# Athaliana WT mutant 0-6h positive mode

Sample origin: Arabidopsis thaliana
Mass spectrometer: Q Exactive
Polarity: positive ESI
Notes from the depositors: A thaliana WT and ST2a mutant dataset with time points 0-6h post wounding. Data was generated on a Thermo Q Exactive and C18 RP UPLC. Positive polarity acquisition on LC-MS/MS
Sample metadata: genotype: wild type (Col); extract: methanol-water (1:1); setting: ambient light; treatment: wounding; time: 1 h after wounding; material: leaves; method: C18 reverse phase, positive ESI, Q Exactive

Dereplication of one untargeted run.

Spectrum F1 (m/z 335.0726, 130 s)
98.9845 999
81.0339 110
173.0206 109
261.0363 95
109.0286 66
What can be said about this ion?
Ion C9H20O11P+, likely [M+H]+ of C9H19O11P; structure open. Estimated probability 1.00.
Peak formulas, by exact mass: 81.0339: C5H5O+; 98.9845: H4O4P+; 109.0286: C6H5O2+; 173.0206: C3H10O6P+
Structure candidates for C9H19O11P [M+H]+, most likely first: Glycerylphosphoinositol, O=P(O)(OCC(O)CO)OC1C(O)C(O)C(O)C(O)C1O (0.32); O=P(O)(OCC(O)CO)OC1OC(CO)C(O)C(O)C1O (0.04); O=P(O)(OC(CO)CO)OC1C(O)C(O)C(O)C(O)C1O (in silico) (0.03); none of these (0.61)

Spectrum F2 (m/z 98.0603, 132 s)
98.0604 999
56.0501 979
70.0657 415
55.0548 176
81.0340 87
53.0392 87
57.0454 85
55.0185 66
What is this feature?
Tentative composition C5H8NO+. Estimated probability 0.90.
Peak formulas, by exact mass: 53.0392: C4H5+ (CH3NO lost); 55.0185: C3H3O+ (C2H5N lost); 55.0548: C4H7+ (HNCO lost); 56.0501: C3H6N+ (C2H2O lost); 70.0657: C4H8N+ (CO lost); 81.0340: C5H5O+ (NH3 lost); 98.0604: C5H8NO+ (precursor)

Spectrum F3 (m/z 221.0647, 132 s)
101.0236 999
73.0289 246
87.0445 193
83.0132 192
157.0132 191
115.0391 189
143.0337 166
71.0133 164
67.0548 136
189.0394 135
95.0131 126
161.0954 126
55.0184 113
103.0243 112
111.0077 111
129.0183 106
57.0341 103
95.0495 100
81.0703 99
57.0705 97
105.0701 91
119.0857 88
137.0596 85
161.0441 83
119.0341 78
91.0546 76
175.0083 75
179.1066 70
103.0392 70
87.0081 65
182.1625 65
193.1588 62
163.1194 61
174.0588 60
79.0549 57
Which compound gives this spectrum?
Ion formula C8H13O7+; adduct and structure open. Estimated probability 1.00.
Peak formulas, by exact mass: 55.0184: C3H3O+; 57.0341: C3H5O+; 57.0705: C4H9+; 67.0548: C5H7+; 71.0133: C3H3O2+; 73.0289: C3H5O2+; 79.0549: C6H7+; 81.0703: C6H9+; 83.0132: C4H3O2+; 87.0081: C3H3O3+; 87.0445: C4H7O2+; 91.0546: C7H7+; 95.0131: C5H3O2+; 95.0495: C6H7O+; 101.0236: C4H5O3+; 103.0392: C4H7O3+; 111.0077: C5H3O3+; 115.0391: C5H7O3+; 119.0341: C4H7O4+; 129.0183: C5H5O4+ (C3H8O3 lost); 143.0337: C6H7O4+ (C2H6O3 lost); 157.0132: C6H5O5+ (C2H8O2 lost); 161.0441: C6H9O5+ (C2H4O2 lost); 189.0394: C7H9O6+ (CH4O lost)

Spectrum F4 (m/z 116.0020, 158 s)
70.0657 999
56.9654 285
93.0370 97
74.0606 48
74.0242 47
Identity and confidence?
No confident match or formula.

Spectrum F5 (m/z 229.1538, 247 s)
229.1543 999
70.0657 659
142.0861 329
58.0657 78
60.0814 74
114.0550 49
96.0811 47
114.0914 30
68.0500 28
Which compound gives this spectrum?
Ion formula C11H21N2O3+; adduct and structure open. Class: Carboxylic acids and derivatives. Estimated probability 0.99.
Peak formulas, by exact mass: 58.0657: C3H8N+; 60.0814: C3H10N+; 68.0500: C4H6N+; 70.0657: C4H8N+; 96.0811: C6H10N+; 114.0550: C5H8NO2+; 114.0914: C6H12NO+; 142.0861: C7H12NO2+ (C4H9NO lost); 229.1543: C11H21N2O3+ (precursor)
Structure candidates for C11H20N2O3 [M]+, most likely first: Tmap, CC(C(=O)N1CCCC1C(=O)[O-])[N+](C)(C)C (0.30); none of these (0.70)

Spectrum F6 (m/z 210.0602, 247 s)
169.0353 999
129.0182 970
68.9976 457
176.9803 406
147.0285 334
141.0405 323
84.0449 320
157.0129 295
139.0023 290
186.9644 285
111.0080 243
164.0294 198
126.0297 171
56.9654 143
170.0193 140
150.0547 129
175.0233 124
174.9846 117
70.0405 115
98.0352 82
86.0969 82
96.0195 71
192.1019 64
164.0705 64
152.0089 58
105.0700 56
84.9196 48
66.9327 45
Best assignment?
Ion formula C6H12NO7+; adduct and structure open. Estimated probability 1.00.
Peak formulas, by exact mass: 68.9976: C3HO2+; 111.0080: C5H3O3+ (CH9NO4 lost); 129.0182: C5H5O4+ (CH7NO3 lost); 141.0405: C3H9O6+ (C3H3NO lost); 147.0285: C5H7O5+ (CH5NO2 lost); 157.0129: C6H5O5+ (2 H2O + NH3 lost); 169.0353: C4H9O7+ (C2H3N lost); 175.0233: C6H7O6+ (H2O + NH3 lost)

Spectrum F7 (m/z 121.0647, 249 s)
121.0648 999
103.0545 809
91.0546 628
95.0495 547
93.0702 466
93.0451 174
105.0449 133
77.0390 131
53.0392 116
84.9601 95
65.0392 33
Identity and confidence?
Ion formula C8H9O+; adduct and structure open. Estimated probability 1.00.
Peak formulas, by exact mass: 53.0392: C4H5+ (C4H4O lost); 65.0392: C5H5+ (C3H4O lost); 77.0390: C6H5+ (C2H4O lost); 91.0546: C7H7+ (CH2O lost); 93.0702: C7H9+ (CO lost); 95.0495: C6H7O+ (C2H2 lost); 103.0545: C8H7+ (H2O lost); 121.0648: C8H9O+ (precursor)

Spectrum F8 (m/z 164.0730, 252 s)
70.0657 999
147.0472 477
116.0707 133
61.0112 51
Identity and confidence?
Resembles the [M+H]+ spectrum of Methionine (CSCCC(N)C(=O)O, m/z 150.0583); the precursor differs by +CH2. Formula C6H13NO2S, [M+H]+. Suggests one more CH2 (methylated form or homolog). The link is tentative.
Peak formulas, by exact mass: 61.0112: C2H5S+; 70.0657: C4H8N+ (C2H6O2S lost); 116.0707: C5H10NO2+ (CH4S lost); 147.0472: C6H11O2S+ (NH3 lost)

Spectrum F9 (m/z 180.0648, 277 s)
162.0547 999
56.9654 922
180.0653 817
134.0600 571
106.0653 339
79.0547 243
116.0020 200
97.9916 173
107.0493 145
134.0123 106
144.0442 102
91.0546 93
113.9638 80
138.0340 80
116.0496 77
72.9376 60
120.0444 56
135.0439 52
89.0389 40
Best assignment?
Ion formula C9H10NO3+; adduct and structure open. Possibly formed in the source. Estimated probability 0.99.
Peak formulas, by exact mass: 79.0547: C6H7+; 89.0389: C7H5+ (C2H5NO3 lost); 91.0546: C7H7+ (C2H3NO3 lost); 106.0653: C7H8N+ (C2H2O3 lost); 107.0493: C7H7O+ (C2H3NO2 lost); 116.0496: C8H6N+ (CH2O2 + H2O lost); 120.0444: C7H6NO+ (C2H4O2 lost); 134.0600: C8H8NO+ (CH2O2 lost); 135.0439: C8H7O2+ (CH3NO lost); 144.0442: C9H6NO+ (2 H2O lost); 162.0547: C9H8NO2+ (H2O lost); 180.0653: C9H10NO3+ (precursor)

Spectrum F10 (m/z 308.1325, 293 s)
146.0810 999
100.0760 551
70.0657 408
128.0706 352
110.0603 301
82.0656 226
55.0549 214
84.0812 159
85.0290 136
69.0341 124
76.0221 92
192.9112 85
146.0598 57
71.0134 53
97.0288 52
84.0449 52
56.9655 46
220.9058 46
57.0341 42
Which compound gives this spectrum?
Ion C12H22NO8+, likely [M+H]+ of C12H21NO8; structure open. Estimated probability 0.95.
Peak formulas, by exact mass: 55.0549: C4H7+; 57.0341: C3H5O+; 69.0341: C4H5O+; 70.0657: C4H8N+; 71.0134: C3H3O2+; 82.0656: C5H8N+; 84.0449: C4H6NO+; 84.0812: C5H10N+; 85.0290: C4H5O2+; 97.0288: C5H5O2+; 100.0760: C5H10NO+; 110.0603: C6H8NO+; 128.0706: C6H10NO2+; 146.0598: C9H8NO+; 146.0810: C6H12NO3+

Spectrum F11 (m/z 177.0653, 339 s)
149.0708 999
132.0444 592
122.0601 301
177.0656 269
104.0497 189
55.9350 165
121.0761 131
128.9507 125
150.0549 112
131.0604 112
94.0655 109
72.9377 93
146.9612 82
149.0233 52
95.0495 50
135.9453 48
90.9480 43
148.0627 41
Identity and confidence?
Ion formula C9H9N2O2+; adduct and structure open. Estimated probability 1.00.
Peak formulas, by exact mass: 94.0655: C6H8N+ (C3HNO2 lost); 95.0495: C6H7O+ (C3H2N2O lost); 104.0497: C7H6N+ (C2H3NO2 lost); 121.0761: C7H9N2+ (C2O2 lost); 122.0601: C7H8NO+ (C2HNO lost); 131.0604: C8H7N2+ (CH2O2 lost); 132.0444: C8H6NO+ (CH3NO lost); 149.0708: C8H9N2O+ (CO lost); 150.0549: C8H8NO2+ (HCN lost); 177.0656: C9H9N2O2+ (precursor)

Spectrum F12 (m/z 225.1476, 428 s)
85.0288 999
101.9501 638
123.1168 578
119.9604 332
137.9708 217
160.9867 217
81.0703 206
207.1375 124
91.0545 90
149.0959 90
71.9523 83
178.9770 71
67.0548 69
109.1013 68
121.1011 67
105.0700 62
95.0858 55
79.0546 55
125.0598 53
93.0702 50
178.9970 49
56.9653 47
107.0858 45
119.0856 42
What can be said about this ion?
Ion C13H21O3+, likely [M+H]+ of C13H20O3; structure open. Estimated probability 0.97.
Peak formulas, by exact mass: 67.0548: C5H7+; 79.0546: C6H7+; 81.0703: C6H9+; 85.0288: C4H5O2+; 91.0545: C7H7+; 93.0702: C7H9+; 95.0858: C7H11+; 105.0700: C8H9+; 107.0858: C8H11+; 109.1013: C8H13+; 119.0856: C9H11+; 121.1011: C9H13+; 123.1168: C9H15+; 125.0598: C7H9O2+; 149.0959: C10H13O+ (C3H8O2 lost); 207.1375: C13H19O2+ (H2O lost)

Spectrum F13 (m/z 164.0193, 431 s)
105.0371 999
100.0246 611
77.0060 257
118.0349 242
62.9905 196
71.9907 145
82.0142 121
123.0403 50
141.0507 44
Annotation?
Ion C5H10NOS2+, likely [M+H]+ of C5H9NOS2; structure open. Estimated probability 0.98.
Peak formulas, by exact mass: 62.9905: CH3OS+; 71.9907: C2H2NS+ (C3H8OS lost); 77.0060: C2H5OS+ (C3H5NS lost); 105.0371: C4H9OS+ (CHNS lost)
Structure candidates for C5H9NOS2 [M+H]+, most likely first: Iberin, C[S+]([O-])CCCN=C=S (0.61); none of these (0.39)

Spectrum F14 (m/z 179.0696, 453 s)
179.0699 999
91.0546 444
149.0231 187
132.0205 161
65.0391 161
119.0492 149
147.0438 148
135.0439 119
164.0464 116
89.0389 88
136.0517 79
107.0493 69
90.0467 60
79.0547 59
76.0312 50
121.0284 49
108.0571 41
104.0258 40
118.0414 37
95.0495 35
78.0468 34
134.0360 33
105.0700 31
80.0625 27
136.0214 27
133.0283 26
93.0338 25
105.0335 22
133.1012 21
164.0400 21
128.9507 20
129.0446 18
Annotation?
Ion formula C10H11O3+; adduct and structure open. Estimated probability 1.00.
Peak formulas, by exact mass: 65.0391: C5H5+; 76.0312: C6H4+•; 79.0547: C6H7+; 89.0389: C7H5+ (C3H6O3 lost); 90.0467: C7H6+•; 91.0546: C7H7+ (C3H4O3 lost); 93.0338: C6H5O+ (C4H6O2 lost); 95.0495: C6H7O+ (C4H4O2 lost); 105.0335: C7H5O+ (C3H6O2 lost); 105.0700: C8H9+ (C2H2O3 lost); 107.0493: C7H7O+ (C3H4O2 lost); 119.0492: C8H7O+ (C2H4O2 lost); 121.0284: C7H5O2+ (C3H6O lost); 133.0283: C8H5O2+ (C2H6O lost); 135.0439: C8H7O2+ (C2H4O lost); 136.0517: C8H8O2+•; 147.0438: C9H7O2+ (CH4O lost); 149.0231: C8H5O3+ (C2H6 lost); 164.0464: C9H8O3+•; 179.0699: C10H11O3+ (precursor)

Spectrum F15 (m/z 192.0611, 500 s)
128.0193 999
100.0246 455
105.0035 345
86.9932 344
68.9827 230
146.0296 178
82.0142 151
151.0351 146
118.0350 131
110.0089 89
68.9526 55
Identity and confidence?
Unknown.

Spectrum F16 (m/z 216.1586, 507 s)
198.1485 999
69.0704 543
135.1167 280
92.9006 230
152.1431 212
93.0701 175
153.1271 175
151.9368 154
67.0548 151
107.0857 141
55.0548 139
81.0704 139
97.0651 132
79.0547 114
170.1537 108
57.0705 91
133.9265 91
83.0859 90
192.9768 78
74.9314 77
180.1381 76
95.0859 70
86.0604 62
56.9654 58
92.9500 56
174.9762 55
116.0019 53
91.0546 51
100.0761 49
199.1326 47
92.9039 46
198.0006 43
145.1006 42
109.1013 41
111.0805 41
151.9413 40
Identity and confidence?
Ion C11H22NO3+, likely [M+H]+ of C11H21NO3; structure open. Estimated probability 0.96.
Peak formulas, by exact mass: 55.0548: C4H7+; 57.0705: C4H9+; 67.0548: C5H7+; 69.0704: C5H9+; 79.0547: C6H7+; 81.0704: C6H9+; 83.0859: C6H11+; 86.0604: C4H8NO+; 91.0546: C7H7+; 93.0701: C7H9+; 95.0859: C7H11+; 97.0651: C6H9O+; 100.0761: C5H10NO+; 107.0857: C8H11+; 109.1013: C8H13+; 111.0805: C7H11O+; 135.1167: C10H15+ (CH7NO3 lost); 145.1006: C11H13+ (H9NO3 lost); 152.1431: C10H18N+ (CH2O2 + H2O lost); 153.1271: C10H17O+ (CH5NO2 lost); 170.1537: C10H20NO+ (CH2O2 lost); 180.1381: C11H18NO+ (2 H2O lost); 198.1485: C11H20NO2+ (H2O lost); 199.1326: C11H19O3+ (NH3 lost)
Structure candidates for C11H21NO3 [M+H]+, most likely first: 11-amino-11-oxoundecanoic acid, NC(=O)CCCCCCCCCC(=O)O (in silico) (0.12); none of these (0.88)

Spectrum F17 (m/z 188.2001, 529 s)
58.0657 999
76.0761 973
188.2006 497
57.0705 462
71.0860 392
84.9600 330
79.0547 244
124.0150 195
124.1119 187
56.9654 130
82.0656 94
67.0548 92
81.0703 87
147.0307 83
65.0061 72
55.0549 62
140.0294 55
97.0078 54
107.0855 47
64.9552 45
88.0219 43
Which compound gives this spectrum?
Ion C11H26NO+, likely [M+H]+ of C11H25NO; structure open. Estimated probability 0.99.
Peak formulas, by exact mass: 55.0549: C4H7+; 57.0705: C4H9+; 58.0657: C3H8N+; 67.0548: C5H7+; 71.0860: C5H11+; 76.0761: C3H10NO+; 81.0703: C6H9+; 188.2006: C11H26NO+ (precursor)
Structure candidates for C11H25NO [M+H]+, most likely first: CCCCC(CC)COCCCN (0.30); 3-(octan-3-ylamino)propan-1-ol, CCCCCC(CC)NCCCO (0.07); CCCCCC(CC)NCC(C)O (in silico) (0.06); none of these (0.57)

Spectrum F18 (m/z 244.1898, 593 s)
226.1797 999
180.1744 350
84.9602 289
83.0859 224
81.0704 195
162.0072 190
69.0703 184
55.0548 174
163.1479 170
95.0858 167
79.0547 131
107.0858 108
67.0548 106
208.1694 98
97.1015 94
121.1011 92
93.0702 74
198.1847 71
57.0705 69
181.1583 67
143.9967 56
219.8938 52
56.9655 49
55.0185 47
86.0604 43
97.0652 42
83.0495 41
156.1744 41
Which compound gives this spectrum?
Ion C13H26NO3+, likely [M+H]+ of C13H25NO3; structure open. Class: Fatty Acyls. Estimated probability 0.94.
Peak formulas, by exact mass: 55.0185: C3H3O+; 55.0548: C4H7+; 57.0705: C4H9+; 67.0548: C5H7+; 69.0703: C5H9+; 79.0547: C6H7+; 81.0704: C6H9+; 83.0495: C5H7O+; 83.0859: C6H11+; 86.0604: C4H8NO+; 93.0702: C7H9+; 95.0858: C7H11+; 97.0652: C6H9O+; 97.1015: C7H13+; 107.0858: C8H11+; 121.1011: C9H13+; 156.1744: C10H22N+ (C3H4O3 lost); 163.1479: C12H19+ (CH7NO3 lost); 180.1744: C12H22N+ (CH2O2 + H2O lost); 181.1583: C12H21O+ (CH5NO2 lost); 198.1847: C12H24NO+ (CH2O2 lost); 208.1694: C13H22NO+ (2 H2O lost); 226.1797: C13H24NO2+ (H2O lost)
Structure candidates for C13H25NO3 [M+H]+, most likely first: 13-amino-13-oxotridecanoic acid, NC(=O)CCCCCCCCCCCC(=O)O (in silico) (0.21); none of these (0.79)
